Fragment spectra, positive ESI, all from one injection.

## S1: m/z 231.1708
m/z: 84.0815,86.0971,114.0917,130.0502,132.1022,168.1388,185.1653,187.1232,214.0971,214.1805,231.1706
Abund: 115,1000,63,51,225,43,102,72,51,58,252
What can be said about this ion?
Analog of 3-hydroxypentanoyl leucine (CCC(O)CC(=O)NC(CC(C)C)C(=O)O); mass difference -0.9840, +HN -O. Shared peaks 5, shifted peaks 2. So [M+H]+ of C11H22N2O3. The formula is firmer than the structure. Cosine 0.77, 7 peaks. Observed at 1.7 min.
Fragment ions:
- 86.0971 C5H12N+
- 132.1022 C6H14NO2+
- 168.1388 C10H18NO+
- 185.1653 C10H21N2O+
- 231.1706 C11H23N2O3+ precursor

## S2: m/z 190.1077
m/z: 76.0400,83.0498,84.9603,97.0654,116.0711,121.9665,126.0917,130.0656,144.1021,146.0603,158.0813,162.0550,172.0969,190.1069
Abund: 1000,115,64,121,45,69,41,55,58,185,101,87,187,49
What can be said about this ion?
The ion is C8H16NO4+. Likely class: Carboxylic acids and derivatives. Observed at 1.8 min.
Fragment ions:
- 76.0400 C2H6NO2+
- 83.0498 C5H7O+
- 97.0654 C6H9O+
- 116.0711 C5H10NO2+
- 126.0917 C7H12NO+
- 144.1021 C7H14NO2+
- 158.0813 C7H12NO3+
- 172.0969 C8H14NO3+
- 190.1069 C8H16NO4+ precursor

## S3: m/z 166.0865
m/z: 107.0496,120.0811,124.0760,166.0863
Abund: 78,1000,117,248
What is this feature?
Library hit: Phenylalanine; C9H11NO2; [M+H]+; NC(Cc1ccccc1)C(=O)O. Stereochemistry is not determined. Observed at 1.6 min.
Fragment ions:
- 107.0496 C7H7O+
- 120.0811 C8H10N+
- 166.0863 C9H12NO2+ precursor

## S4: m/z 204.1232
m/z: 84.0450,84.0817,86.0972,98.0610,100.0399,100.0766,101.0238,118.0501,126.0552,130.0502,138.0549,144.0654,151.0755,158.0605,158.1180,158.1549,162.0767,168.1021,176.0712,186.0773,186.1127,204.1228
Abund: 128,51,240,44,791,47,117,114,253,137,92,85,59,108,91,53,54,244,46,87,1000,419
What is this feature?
The ion is C9H18NO4+. Observed at 1.6 min.
Fragment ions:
- 84.0450 C4H6NO+
- 84.0817 C5H10N+
- 86.0972 C5H12N+
- 98.0610 C5H8NO+
- 100.0399 C4H6NO2+
- 100.0766 C5H10NO+
- 101.0238 C4H5O3+
- 118.0501 C4H8NO3+
- 126.0552 C6H8NO2+
- 130.0502 C5H8NO3+
- 138.0549 C7H8NO2+
- 144.0654 C6H10NO3+
- 151.0755 C9H11O2+
- 158.1180 C8H16NO2+
- 162.0767 C6H12NO4+
- 168.1021 C9H14NO2+
- 186.1127 C9H16NO3+
- 204.1228 C9H18NO4+ precursor

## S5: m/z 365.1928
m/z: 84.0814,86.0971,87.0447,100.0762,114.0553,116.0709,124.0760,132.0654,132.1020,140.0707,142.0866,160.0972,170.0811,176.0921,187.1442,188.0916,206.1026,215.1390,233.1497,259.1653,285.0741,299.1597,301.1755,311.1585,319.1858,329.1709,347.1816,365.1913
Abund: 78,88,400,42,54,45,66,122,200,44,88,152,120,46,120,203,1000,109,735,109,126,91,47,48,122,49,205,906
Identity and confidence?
C15H29N2O8+; most likely C15H28N2O8 as [M+H]+. No structure assigned. Observed at 1.7 min.
Fragment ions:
- 84.0814 C5H10N+
- 86.0971 C5H12N+
- 87.0447 C4H7O2+
- 100.0762 C5H10NO+
- 114.0553 C5H8NO2+
- 116.0709 C5H10NO2+
- 124.0760 C7H10NO+
- 132.0654 C5H10NO3+
- 132.1020 C6H14NO2+
- 140.0707 C7H10NO2+
- 142.0866 C7H12NO2+
- 160.0972 C7H14NO3+
- 170.0811 C8H12NO3+
- 176.0921 C7H14NO4+
- 187.1442 C9H19N2O2+
- 188.0916 C8H14NO4+
- 206.1026 C8H16NO5+
- 215.1390 C10H19N2O3+
- 233.1497 C10H21N2O4+
- 259.1653 C12H23N2O4+
- 299.1597 C14H23N2O5+
- 301.1755 C14H25N2O5+
- 319.1858 C14H27N2O6+
- 329.1709 C15H25N2O6+
- 347.1816 C15H27N2O7+
- 365.1913 C15H29N2O8+ precursor

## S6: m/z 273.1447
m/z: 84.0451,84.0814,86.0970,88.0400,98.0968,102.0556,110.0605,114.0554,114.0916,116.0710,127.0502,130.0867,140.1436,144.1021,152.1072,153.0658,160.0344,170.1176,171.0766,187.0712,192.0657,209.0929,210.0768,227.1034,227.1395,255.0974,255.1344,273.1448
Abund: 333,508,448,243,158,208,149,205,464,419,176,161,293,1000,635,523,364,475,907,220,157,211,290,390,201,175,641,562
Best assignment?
C12H21N2O5+; most likely C12H20N2O5 as [M+H]+. No structure assigned. Observed at 1.6 min.
Fragment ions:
- 84.0451 C4H6NO+
- 84.0814 C5H10N+
- 86.0970 C5H12N+
- 88.0400 C3H6NO2+
- 98.0968 C6H12N+
- 102.0556 C4H8NO2+
- 110.0605 C6H8NO+
- 114.0554 C5H8NO2+
- 114.0916 C6H12NO+
- 116.0710 C5H10NO2+
- 127.0502 C5H7N2O2+
- 130.0867 C6H12NO2+
- 140.1436 C9H18N+
- 144.1021 C7H14NO2+
- 152.1072 C9H14NO+
- 153.0658 C7H9N2O2+
- 170.1176 C9H16NO2+
- 171.0766 C7H11N2O3+
- 187.0712 C7H11N2O4+
- 192.0657 C10H10NO3+
- 209.0929 C10H13N2O3+
- 210.0768 C10H12NO4+
- 227.1034 C10H15N2O4+
- 227.1395 C11H19N2O3+
- 255.1344 C12H19N2O4+
- 273.1448 C12H21N2O5+ precursor

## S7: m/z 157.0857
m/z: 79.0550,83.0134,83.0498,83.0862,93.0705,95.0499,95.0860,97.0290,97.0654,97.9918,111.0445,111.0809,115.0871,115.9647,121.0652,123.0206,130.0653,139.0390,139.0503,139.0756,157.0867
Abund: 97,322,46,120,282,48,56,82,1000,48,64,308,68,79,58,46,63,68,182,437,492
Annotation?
The ion is C8H13O3+. Observed at 1.7 min.
Fragment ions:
- 79.0550 C6H7+
- 83.0134 C4H3O2+
- 83.0498 C5H7O+
- 83.0862 C6H11+
- 93.0705 C7H9+
- 95.0499 C6H7O+
- 95.0860 C7H11+
- 97.0290 C5H5O2+
- 97.0654 C6H9O+
- 111.0445 C6H7O2+
- 111.0809 C7H11O+
- 121.0652 C8H9O+
- 139.0756 C8H11O2+
- 157.0867 C8H13O3+ precursor

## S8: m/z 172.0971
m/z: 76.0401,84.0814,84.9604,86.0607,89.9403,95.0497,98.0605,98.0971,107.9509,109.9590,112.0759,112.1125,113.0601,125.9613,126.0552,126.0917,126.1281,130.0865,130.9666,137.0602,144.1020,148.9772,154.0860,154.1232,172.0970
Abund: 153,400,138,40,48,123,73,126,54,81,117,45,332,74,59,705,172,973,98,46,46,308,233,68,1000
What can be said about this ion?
The ion is C8H14NO3+. Observed at 1.6 min.
Fragment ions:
- 76.0401 C2H6NO2+
- 84.0814 C5H10N+
- 86.0607 C4H8NO+
- 95.0497 C6H7O+
- 98.0605 C5H8NO+
- 98.0971 C6H12N+
- 112.0759 C6H10NO+
- 113.0601 C6H9O2+
- 126.0552 C6H8NO2+
- 126.0917 C7H12NO+
- 130.0865 C6H12NO2+
- 137.0602 C8H9O2+
- 144.1020 C7H14NO2+
- 154.0860 C8H12NO2+
- 172.0970 C8H14NO3+ precursor

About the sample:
Sample origin: Mus musculus
MS platform: Q Exactive
Preparation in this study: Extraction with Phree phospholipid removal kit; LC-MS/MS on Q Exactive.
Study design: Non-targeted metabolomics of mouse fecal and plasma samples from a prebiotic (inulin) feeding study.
Treatment: inulin prebiotic
Material: feces
Extract: Phree phospholipid removal kit
Study: Plasma and Fecal Samples
Keywords: metabolomics, plasma
Repository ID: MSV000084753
